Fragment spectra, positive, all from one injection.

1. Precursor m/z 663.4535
190.9068[6], 233.1324[6]
251.0409[11], 307.1669[7]
327.0805[19], 328.0759[10]
383.1313[18], 383.1569[14]
384.1534[22], 439.2040[47] C26H32O4P+
440.2134[15], 495.2695[67] C30H40O4P+ (C12H24 lost)
496.2212[6], 496.2750[13]
551.3212[31] C34H48O4P+ (C8H16 lost), 552.2788[8]
552.3369[30], 607.2665[7]
607.3928[44] C38H56O4P+ (C4H8 lost), 608.3793[30]
660.4737[6], 663.4590[100] C42H64O4P+ (precursor)
Call: C42H64O4P+; most likely C42H63O4P as [M+H]+. No structure assigned. Class: Organic phosphoric acids and derivatives. Retention time: 9.0 min.
Structure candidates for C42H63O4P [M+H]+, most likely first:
- 0.21 Tris(2,4-di-tert-butylphenyl)phosphate, CC(C)(C)c1ccc(OP(=O)(Oc2ccc(C(C)(C)C)cc2C(C)(C)C)Oc2ccc(C(C)(C)C)cc2C(C)(C)C)c(C(C)(C)C)c1
- 0.79 something else

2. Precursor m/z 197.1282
100.0724[3], 136.0591[3]
141.1365[3] C8H17N2+ (C2O2 lost), 151.1232[3] C9H15N2+ (CH2O2 lost)
169.1334[12] C9H17N2O+ (CO lost), 197.1301[100] C10H17N2O2+ (precursor)
Call: C10H17N2O2+; most likely C10H16N2O2 as [M+H]+. No structure assigned. Retention time: 4.5 min.

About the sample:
Acquired on: maXis
This injection: run type: blank
Data set: Staphylococcus healthy skin isolates
Repository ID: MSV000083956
